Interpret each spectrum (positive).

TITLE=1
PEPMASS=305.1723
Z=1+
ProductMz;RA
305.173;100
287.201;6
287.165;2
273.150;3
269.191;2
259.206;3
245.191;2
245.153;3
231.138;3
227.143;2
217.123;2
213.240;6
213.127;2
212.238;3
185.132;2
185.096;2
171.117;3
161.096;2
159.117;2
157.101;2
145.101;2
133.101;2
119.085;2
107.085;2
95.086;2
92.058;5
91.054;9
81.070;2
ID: Composition C16H26NaO4+; not identified further. Another ion of the same compound would help confirm this. Elutes at 613 s.
Peaks: 81.070: C6H9+ | 91.054: C7H7+ | 95.086: C7H11+ | 107.085: C8H11+ | 119.085: C9H11+ | 133.101: C10H13+ | 145.101: C11H13+ | 157.101: C12H13+ | 159.117: C12H15+ | 161.096: C11H13O+ | 171.117: C13H15+ | 185.096: C13H13O+ | 185.132: C14H17+ | 213.127: C15H17O+ (loss of CH9NaO3) | 217.123: C14H17O2+ (loss of C2H9NaO2) | 227.143: C16H19O+ (loss of H7NaO3) | 231.138: C15H19O2+ (loss of CH7NaO2) | 245.153: C16H21O2+ (loss of H5NaO2) | 305.173: C16H26NaO4+ precursor

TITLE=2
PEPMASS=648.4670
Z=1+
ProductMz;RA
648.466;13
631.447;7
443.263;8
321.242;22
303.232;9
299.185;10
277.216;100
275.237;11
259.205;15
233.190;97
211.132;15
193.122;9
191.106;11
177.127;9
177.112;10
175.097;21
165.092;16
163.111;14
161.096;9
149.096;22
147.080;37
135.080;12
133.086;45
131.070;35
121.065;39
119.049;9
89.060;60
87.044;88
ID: C34H66NO10+; most likely C34H62O10 as [M+NH4]+. No structure assigned. Elutes at 642 s.
Peaks: 87.044: C4H7O2+ | 119.049: C8H7O+ | 121.065: C8H9O+ | 131.070: C6H11O3+ | 135.080: C9H11O+ | 147.080: C10H11O+ | 149.096: C10H13O+ | 161.096: C11H13O+ | 163.111: C11H15O+ | 165.092: C10H13O2+ | 175.097: C8H15O4+ | 177.127: C12H17O+ | 191.106: C12H15O2+ | 193.122: C12H17O2+ | 233.190: C16H25O+ | 259.205: C18H27O+ | 275.237: C19H31O+ | 277.216: C18H29O2+ | 299.185: C16H27O5+ | 303.232: C20H31O2+ | 321.242: C20H33O3+ | 648.466: C34H66NO10+ precursor

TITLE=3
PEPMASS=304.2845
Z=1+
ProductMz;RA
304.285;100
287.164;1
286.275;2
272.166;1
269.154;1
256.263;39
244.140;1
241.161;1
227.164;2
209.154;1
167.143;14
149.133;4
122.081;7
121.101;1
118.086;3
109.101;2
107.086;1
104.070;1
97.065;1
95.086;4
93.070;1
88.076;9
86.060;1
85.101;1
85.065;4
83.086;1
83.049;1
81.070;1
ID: Composition C17H38NO3+; not identified further. Elutes at 565 s.
Peaks: 85.065: C5H9O+ | 88.076: C4H10NO+ | 95.086: C7H11+ | 109.101: C8H13+ | 118.086: C5H12NO2+ | 122.081: C4H12NO3+ | 149.133: C11H17+ | 167.143: C11H19O+ | 256.263: C16H34NO+ (loss of CH4O2) | 304.285: C17H38NO3+ precursor

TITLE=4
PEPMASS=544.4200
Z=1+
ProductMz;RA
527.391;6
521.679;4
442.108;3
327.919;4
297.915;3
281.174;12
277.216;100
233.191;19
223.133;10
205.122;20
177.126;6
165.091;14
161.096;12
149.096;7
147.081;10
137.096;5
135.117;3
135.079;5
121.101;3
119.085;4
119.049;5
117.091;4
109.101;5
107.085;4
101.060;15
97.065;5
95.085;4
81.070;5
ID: C30H58NO7+; most likely C30H54O7 as [M+NH4]+. No structure assigned. Elutes at 666 s.
Peaks: 81.070: C6H9+ | 95.085: C7H11+ | 97.065: C6H9O+ | 101.060: C5H9O2+ | 109.101: C8H13+ | 119.049: C8H7O+ | 119.085: C9H11+ | 137.096: C9H13O+ | 147.081: C10H11O+ | 149.096: C10H13O+ | 161.096: C11H13O+ | 165.091: C10H13O2+ | 177.126: C12H17O+ | 205.122: C13H17O2+ | 223.133: C13H19O3+ | 233.191: C16H25O+ | 277.216: C18H29O2+ | 281.174: C16H25O4+

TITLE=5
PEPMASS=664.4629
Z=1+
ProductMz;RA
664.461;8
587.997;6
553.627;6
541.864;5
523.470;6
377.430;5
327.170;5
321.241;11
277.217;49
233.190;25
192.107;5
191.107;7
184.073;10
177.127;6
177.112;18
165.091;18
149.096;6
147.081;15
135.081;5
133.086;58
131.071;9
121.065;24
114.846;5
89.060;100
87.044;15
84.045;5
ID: C34H66NO11+; most likely C34H62O11 as [M+NH4]+. No structure assigned. Elutes at 623 s.
Peaks: 87.044: C4H7O2+ | 89.060: C4H9O2+ | 121.065: C8H9O+ | 131.071: C6H11O3+ | 133.086: C6H13O3+ | 135.081: C9H11O+ | 147.081: C10H11O+ | 149.096: C10H13O+ | 165.091: C10H13O2+ | 177.112: C8H17O4+ | 177.127: C12H17O+ | 184.073: C9H12O4+• | 191.107: C12H15O2+ | 233.190: C16H25O+ | 277.217: C18H29O2+ | 664.461: C34H66NO11+ precursor
Structure candidates for C34H62O11 [M+NH4]+, most likely first: Oxtoxynol-10, CC(C)(C)CC(C)(C)c1ccc(OCCOCCOCCOCCOCCOCCOCCOCCOCCOCCO)cc1, p=0.48 | CCCCCCCCc1ccc(OCCOCCOCCOCCOCCOCCOCCOCCOCCOCCO)cc1, p=0.10 | not listed, p=0.42

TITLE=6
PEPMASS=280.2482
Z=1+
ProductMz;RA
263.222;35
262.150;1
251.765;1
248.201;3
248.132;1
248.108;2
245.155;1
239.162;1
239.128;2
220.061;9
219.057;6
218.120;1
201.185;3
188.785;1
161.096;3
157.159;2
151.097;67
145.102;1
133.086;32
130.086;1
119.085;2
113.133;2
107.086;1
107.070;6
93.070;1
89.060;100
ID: C14H34NO4+; most likely C14H30O4 as [M+NH4]+. No structure assigned. Likely class: Organooxygen compounds. Elutes at 575 s.
Peaks: 107.070: C4H11O3+ | 151.097: C6H15O4+ | 263.222: C14H31O4+ (loss of NH3)
Structure candidates for C14H30O4 [M+NH4]+, most likely first: 2-[2-(2-octoxyethoxy)ethoxy]ethanol, CCCCCCCCOCCOCCOCCO, p=0.43 | not listed, p=0.57

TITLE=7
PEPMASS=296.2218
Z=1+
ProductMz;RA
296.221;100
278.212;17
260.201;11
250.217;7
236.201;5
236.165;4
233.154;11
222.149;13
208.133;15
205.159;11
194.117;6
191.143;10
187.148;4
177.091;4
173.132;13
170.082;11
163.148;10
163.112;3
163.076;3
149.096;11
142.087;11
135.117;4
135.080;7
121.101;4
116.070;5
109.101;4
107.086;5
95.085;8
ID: Composition C17H30NO3+; not identified further. Elutes at 568 s.
Peaks: 95.085: C7H11+ | 107.086: C8H11+ | 109.101: C8H13+ | 116.070: C5H10NO2+ | 121.101: C9H13+ | 135.080: C9H11O+ | 135.117: C10H15+ | 142.087: C7H12NO2+ | 149.096: C10H13O+ | 163.112: C11H15O+ | 163.148: C12H19+ | 170.082: C8H12NO3+ | 187.148: C14H19+ | 191.143: C13H19O+ | 194.117: C11H16NO2+ | 205.159: C14H21O+ (loss of C3H9NO2) | 208.133: C12H18NO2+ (loss of C5H12O) | 222.149: C13H20NO2+ (loss of C4H10O) | 233.154: C15H21O2+ (loss of C2H9NO) | 236.165: C14H22NO2+ (loss of C3H8O) | 236.201: C15H26NO+ (loss of C2H4O2) | 250.217: C16H28NO+ (loss of CH2O2) | 260.201: C17H26NO+ (loss of 2 H2O) | 278.212: C17H28NO2+ (loss of H2O) | 296.221: C17H30NO3+ precursor

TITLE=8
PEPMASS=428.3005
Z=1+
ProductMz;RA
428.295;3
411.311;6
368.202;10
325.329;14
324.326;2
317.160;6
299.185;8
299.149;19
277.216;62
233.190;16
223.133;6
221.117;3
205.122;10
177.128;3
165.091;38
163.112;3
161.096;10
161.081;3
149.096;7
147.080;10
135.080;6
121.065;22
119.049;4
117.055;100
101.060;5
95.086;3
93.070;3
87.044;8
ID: C23H42NO6+; most likely C23H38O6 as [M+NH4]+. No structure assigned. Likely class: Benzene and substituted derivatives. Elutes at 648 s.
Peaks: 87.044: C4H7O2+ | 101.060: C5H9O2+ | 117.055: C5H9O3+ | 119.049: C8H7O+ | 121.065: C8H9O+ | 135.080: C9H11O+ | 147.080: C10H11O+ | 149.096: C10H13O+ | 161.096: C11H13O+ | 165.091: C10H13O2+ | 205.122: C13H17O2+ | 223.133: C13H19O3+ | 233.190: C16H25O+ | 277.216: C18H29O2+ | 299.149: C15H23O6+ | 299.185: C16H27O5+
Structure candidates for C23H38O6 [M+NH4]+, most likely first: COC(=O)COCCOCCOCCOc1ccc(C(C)(C)CC(C)(C)C)cc1 (in silico), p=0.20 | CCCCCCCCc1ccc(OCCOCCOCCOCC(=O)OC)cc1, p=0.04 | not listed, p=0.76

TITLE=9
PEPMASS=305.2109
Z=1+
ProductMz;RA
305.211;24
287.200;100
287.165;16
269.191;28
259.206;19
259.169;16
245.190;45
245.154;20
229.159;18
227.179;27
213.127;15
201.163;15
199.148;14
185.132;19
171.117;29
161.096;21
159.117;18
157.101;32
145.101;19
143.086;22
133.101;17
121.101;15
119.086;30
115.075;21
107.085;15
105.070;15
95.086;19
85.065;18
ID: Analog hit: parthenolide | C=C1C(=O)OC2C1CCC(C)=CCCC1(C)OC21 | [M+H]+ | delta +56.0626 | +C4H8. So [M+H]+ of C19H28O3. The scaffold is a hypothesis. Elutes at 574 s.
Peaks: 95.086: C7H11+ | 105.070: C8H9+ | 107.085: C8H11+ | 119.086: C9H11+ | 121.101: C9H13+ | 133.101: C10H13+ | 143.086: C11H11+ | 145.101: C11H13+ | 157.101: C12H13+ | 159.117: C12H15+ | 161.096: C11H13O+ | 171.117: C13H15+ | 185.132: C14H17+ | 199.148: C15H19+ | 201.163: C15H21+ | 227.179: C17H23+ (loss of C2H6O3) | 229.159: C16H21O+ (loss of C3H8O2) | 245.154: C16H21O2+ (loss of C3H8O) | 245.190: C17H25O+ (loss of C2H4O2) | 259.169: C17H23O2+ (loss of C2H6O) | 259.206: C18H27O+ (loss of CH2O2) | 269.191: C19H25O+ (loss of 2 H2O) | 287.200: C19H27O2+ (loss of H2O) | 305.211: C19H29O3+ precursor

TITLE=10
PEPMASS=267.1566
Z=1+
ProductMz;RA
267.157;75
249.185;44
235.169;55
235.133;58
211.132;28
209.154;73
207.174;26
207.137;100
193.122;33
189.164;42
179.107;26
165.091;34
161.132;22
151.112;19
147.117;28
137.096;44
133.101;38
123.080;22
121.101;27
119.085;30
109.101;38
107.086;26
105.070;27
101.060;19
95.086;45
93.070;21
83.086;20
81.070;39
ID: Composition C13H24NaO4+; not identified further. Another ion of the same compound would help confirm this. Elutes at 606 s.
Peaks: 81.070: C6H9+ | 83.086: C6H11+ | 93.070: C7H9+ | 95.086: C7H11+ | 101.060: C5H9O2+ | 105.070: C8H9+ | 107.086: C8H11+ | 109.101: C8H13+ | 119.085: C9H11+ | 121.101: C9H13+ | 123.080: C8H11O+ | 133.101: C10H13+ | 137.096: C9H13O+ | 147.117: C11H15+ | 151.112: C10H15O+ | 161.132: C12H17+ | 165.091: C10H13O2+ | 179.107: C11H15O2+ (loss of C2H9NaO2) | 193.122: C12H17O2+ (loss of CH7NaO2) | 207.137: C13H19O2+ (loss of H5NaO2) | 209.154: C13H21O2+ (loss of H3NaO2) | 211.132: C12H19O3+ (loss of CH5NaO) | 267.157: C13H24NaO4+ precursor

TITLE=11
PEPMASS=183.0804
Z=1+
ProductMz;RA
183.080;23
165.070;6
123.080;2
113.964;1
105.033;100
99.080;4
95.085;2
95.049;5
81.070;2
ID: Composition C13H11O+; not identified further. Elutes at 578 s.
Peaks: 95.049: C6H7O+ (loss of C7H4) | 105.033: C7H5O+ (loss of C6H6) | 165.070: C13H9+ (loss of H2O) | 183.080: C13H11O+ precursor

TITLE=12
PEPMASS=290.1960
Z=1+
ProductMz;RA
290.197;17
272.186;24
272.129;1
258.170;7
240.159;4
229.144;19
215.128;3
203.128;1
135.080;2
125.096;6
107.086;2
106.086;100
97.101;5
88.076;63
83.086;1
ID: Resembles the [M+H]+ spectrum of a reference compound (O=C(CCCCCCCCCO)N(CCO)CCO, m/z 276.2169); the precursor differs by +O -H2. So [M+H]+ of C14H27NO5. Treat the relationship as a lead only. Elutes at 328 s.
Peaks: 83.086: C6H11+ | 88.076: C4H10NO+ | 97.101: C7H13+ | 106.086: C4H12NO2+ | 107.086: C8H11+ | 125.096: C8H13O+ | 229.144: C12H21O4+ (loss of C2H7NO) | 272.186: C14H26NO4+ (loss of H2O) | 290.197: C14H28NO5+ precursor

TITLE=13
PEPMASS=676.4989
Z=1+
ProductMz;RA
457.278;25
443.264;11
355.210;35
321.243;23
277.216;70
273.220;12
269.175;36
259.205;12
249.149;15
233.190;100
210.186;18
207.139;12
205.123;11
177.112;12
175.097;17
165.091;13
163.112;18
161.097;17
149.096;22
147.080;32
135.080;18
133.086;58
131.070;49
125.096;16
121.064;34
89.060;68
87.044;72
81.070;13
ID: C36H70NO10+; most likely C36H66O10 as [M+NH4]+. No structure assigned. Elutes at 660 s.
Peaks: 81.070: C6H9+ | 87.044: C4H7O2+ | 121.064: C8H9O+ | 125.096: C8H13O+ | 131.070: C6H11O3+ | 135.080: C9H11O+ | 147.080: C10H11O+ | 149.096: C10H13O+ | 161.097: C11H13O+ | 163.112: C11H15O+ | 165.091: C10H13O2+ | 175.097: C8H15O4+ | 205.123: C13H17O2+ | 207.139: C13H19O2+ | 210.186: C13H24NO+ | 233.190: C16H25O+ | 249.149: C15H21O3+ | 259.205: C18H27O+ | 269.175: C15H25O4+ | 273.220: C19H29O+ | 277.216: C18H29O2+
Structure candidates for C36H66O10 [M+NH4]+, most likely first: CCCCCCCCCCCCc1ccc(OCCOCCOCCOCCOCCOCCOCCOCCOCCO)cc1, p=0.07 | CCCCOCCOCCOCCOCCOCCOCCOCCOCCOCCOc1ccc(C(C)(C)CC(C)(C)C)cc1 (in silico), p=0.05 | CCCCCCCCc1ccc(OCCOCCOCCOCCOCCOCCOCCOCCOCCOCCCC)cc1, p=0.04 | not listed, p=0.84

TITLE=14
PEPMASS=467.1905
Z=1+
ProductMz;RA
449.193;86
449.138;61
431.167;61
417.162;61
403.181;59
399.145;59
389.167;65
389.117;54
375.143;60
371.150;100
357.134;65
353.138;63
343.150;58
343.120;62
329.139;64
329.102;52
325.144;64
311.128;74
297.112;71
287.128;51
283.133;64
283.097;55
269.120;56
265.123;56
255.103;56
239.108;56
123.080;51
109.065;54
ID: Composition C23H31O10+; not identified further. Another ion of the same compound would help confirm this. Elutes at 347 s.
Peaks: 109.065: C7H9O+ | 123.080: C8H11O+ | 283.133: C18H19O3+ | 287.128: C17H19O4+ | 325.144: C20H21O4+ | 329.139: C19H21O5+ | 353.138: C21H21O5+ | 357.134: C20H21O6+ | 371.150: C21H23O6+ (loss of C2H8O4) | 375.143: C20H23O7+ (loss of C3H8O3)

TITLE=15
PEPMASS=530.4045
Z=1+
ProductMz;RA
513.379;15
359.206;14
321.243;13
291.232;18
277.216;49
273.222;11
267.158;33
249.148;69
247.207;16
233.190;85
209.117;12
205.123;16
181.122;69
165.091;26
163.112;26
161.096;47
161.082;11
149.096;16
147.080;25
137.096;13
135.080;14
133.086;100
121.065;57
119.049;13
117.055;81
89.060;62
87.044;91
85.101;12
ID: C29H56NO7+; most likely C29H52O7 as [M+NH4]+. No structure assigned. Elutes at 657 s.
Peaks: 85.101: C6H13+ | 87.044: C4H7O2+ | 117.055: C5H9O3+ | 119.049: C8H7O+ | 121.065: C8H9O+ | 135.080: C9H11O+ | 137.096: C9H13O+ | 147.080: C10H11O+ | 149.096: C10H13O+ | 161.082: C7H13O4+ | 161.096: C11H13O+ | 163.112: C11H15O+ | 165.091: C10H13O2+ | 181.122: C11H17O2+ | 205.123: C13H17O2+ | 209.117: C12H17O3+ | 233.190: C16H25O+ | 247.207: C17H27O+ | 249.148: C15H21O3+ | 267.158: C15H23O4+ | 273.222: C19H29O+ | 277.216: C18H29O2+ | 291.232: C19H31O2+ | 359.206: C18H31O7+ | 513.379: C29H53O7+ (loss of NH3)

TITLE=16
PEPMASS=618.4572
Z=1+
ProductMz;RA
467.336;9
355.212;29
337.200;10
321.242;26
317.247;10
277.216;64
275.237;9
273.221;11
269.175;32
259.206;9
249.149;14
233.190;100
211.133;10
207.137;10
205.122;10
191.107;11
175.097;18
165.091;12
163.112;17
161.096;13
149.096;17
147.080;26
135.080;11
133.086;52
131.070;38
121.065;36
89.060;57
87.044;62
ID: C33H64NO9+; most likely C33H60O9 as [M+NH4]+. No structure assigned. Elutes at 652 s.
Peaks: 87.044: C4H7O2+ | 121.065: C8H9O+ | 131.070: C6H11O3+ | 135.080: C9H11O+ | 147.080: C10H11O+ | 149.096: C10H13O+ | 161.096: C11H13O+ | 163.112: C11H15O+ | 165.091: C10H13O2+ | 175.097: C8H15O4+ | 191.107: C12H15O2+ | 205.122: C13H17O2+ | 207.137: C13H19O2+ | 211.133: C12H19O3+ | 233.190: C16H25O+ | 249.149: C15H21O3+ | 259.206: C18H27O+ | 269.175: C15H25O4+ | 273.221: C19H29O+ | 275.237: C19H31O+ | 277.216: C18H29O2+ | 317.247: C21H33O2+ | 321.242: C20H33O3+

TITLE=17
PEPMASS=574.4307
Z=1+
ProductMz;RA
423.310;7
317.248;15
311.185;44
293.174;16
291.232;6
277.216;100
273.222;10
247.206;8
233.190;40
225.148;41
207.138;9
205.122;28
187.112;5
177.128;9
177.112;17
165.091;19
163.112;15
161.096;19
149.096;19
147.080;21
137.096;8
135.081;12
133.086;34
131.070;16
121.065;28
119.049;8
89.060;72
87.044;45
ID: C31H60NO8+; most likely C31H56O8 as [M+NH4]+. No structure assigned. Elutes at 655 s.
Peaks: 87.044: C4H7O2+ | 119.049: C8H7O+ | 121.065: C8H9O+ | 131.070: C6H11O3+ | 135.081: C9H11O+ | 137.096: C9H13O+ | 147.080: C10H11O+ | 149.096: C10H13O+ | 161.096: C11H13O+ | 163.112: C11H15O+ | 165.091: C10H13O2+ | 177.128: C12H17O+ | 187.112: C13H15O+ | 205.122: C13H17O2+ | 207.138: C13H19O2+ | 225.148: C13H21O3+ | 233.190: C16H25O+ | 247.206: C17H27O+ | 273.222: C19H29O+ | 277.216: C18H29O2+ | 291.232: C19H31O2+ | 293.174: C17H25O4+ | 311.185: C17H27O5+

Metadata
Source given for the study: environmental samples
Mass spectrometer: Q Exactive
Study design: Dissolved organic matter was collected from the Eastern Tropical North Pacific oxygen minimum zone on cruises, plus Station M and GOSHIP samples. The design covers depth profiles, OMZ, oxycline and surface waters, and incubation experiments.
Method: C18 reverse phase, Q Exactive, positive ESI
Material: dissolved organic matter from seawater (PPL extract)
Extract: solid phase extraction (PPL), methanol
Title: Lab ETNP 2017 and 2018
Repository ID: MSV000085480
